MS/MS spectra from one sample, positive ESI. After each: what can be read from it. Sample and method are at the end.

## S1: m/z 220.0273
strong (>30%): 95.013 [C5H3O2+]
medium (5-30%): 108.011 [C2H6NO2S+] 89.060 [C4H9O2+] 113.023 [C5H5O3+] 220.028 [C7H10NO5S+ precursor]
weak (<5%): 57.070 134.995
Assignment: Ion C7H10NO5S+, likely [M+H]+ of C7H9NO5S; structure open. Class: Furans. Retention 4.4 min.
Structure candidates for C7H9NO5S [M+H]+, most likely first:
0.22 O=C(NCCS(=O)(=O)O)c1ccco1 (in silico)
0.78 something else

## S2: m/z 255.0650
strong (>30%): 255.065 [C15H11O4+ precursor] 137.023 [C7H5O3+] 227.069 [C14H11O3+ loss of CO] 237.054 [C15H9O3+ loss of H2O]
medium (5-30%): 181.065 [C13H9O+ loss of C2H2O3] 209.061 208.954 210.992 192.981 155.034 [C7H7O4+] 85.028 [C4H5O2+] 123.044 [C7H7O2+] 199.075 [C13H11O2+ loss of C2O2] 148.131 69.070 153.018 [C7H5O4+] 99.007 [C4H3O3+]
Assignment: Ion formula C15H11O4+; adduct and structure open. Retention 4.5 min.

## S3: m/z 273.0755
strong (>30%): 135.044 [C8H7O2+] 153.018 [C7H5O4+] 139.039 [C7H7O3+] 123.044 [C7H7O2+] 111.044 [C6H7O2+]
medium (5-30%): 163.039 [C9H7O3+] 137.023 [C7H5O3+] 208.953 107.049 [C7H7O+] 255.064 [C15H11O4+ loss of H2O] 245.080 [C14H13O4+ loss of CO] 227.070 [C14H11O3+ loss of CH2O2] 93.033 [C6H5O+]
weak (<5%): 199.075 [C13H11O2+ loss of C2H2O3] 181.064 [C13H9O+ loss of C2H4O4] 190.943 154.021 65.039
Assignment: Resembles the [M+H]+ spectrum of Dihydrodaidzein (O=C1c2ccc(O)cc2OCC1c1ccc(O)cc1, m/z 257.0808); the precursor differs by +O. (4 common, 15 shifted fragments) Likely C15H12O5, observed as [M+H]+. Suggests an extra oxygen (hydroxylated or oxidized form). The formula is firmer than the structure. Retention 4.5 min.

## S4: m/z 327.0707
strong (>30%): 153.018 [C7H5O4+]
medium (5-30%): 98.984 139.039 [C7H7O3+] 127.039 [C6H7O3+] 171.028 [C7H7O5+] 111.044 [C6H7O2+] 95.049 [C6H7O+] 210.991
weak (<5%): 75.026 109.028 [C6H5O2+] 155.034 83.049 93.033 137.023 154.022
Assignment: Ion C14H15O9+, likely [M+H]+ of C14H14O9; structure open. Retention 4.6 min.

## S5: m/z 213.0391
strong (>30%): 167.034 [C8H7O4+ loss of CH2O2] 195.029 [C9H7O5+ loss of H2O]
medium (5-30%): 137.023 [C7H5O3+ loss of C2H4O3] 84.959 168.037 195.065 154.966 121.028 [C7H5O2+ loss of C2H4O4] 141.054 [C7H9O3+ loss of C2O3]
weak (<5%): 69.070 210.991
Assignment: Ion C9H9O6+, likely [M+H]+ of C9H8O6; structure open. Retention 4.8 min.

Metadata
The study covers: Aspergillaceae sp., Meruliaceae sp.
Instrument: Q Exactive Plus
Preparation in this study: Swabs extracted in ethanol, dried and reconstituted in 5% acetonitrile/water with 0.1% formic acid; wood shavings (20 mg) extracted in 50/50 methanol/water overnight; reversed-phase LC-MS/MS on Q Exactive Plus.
Material: unwetted wood shavings
Extract: 50/50 methanol/water
Project: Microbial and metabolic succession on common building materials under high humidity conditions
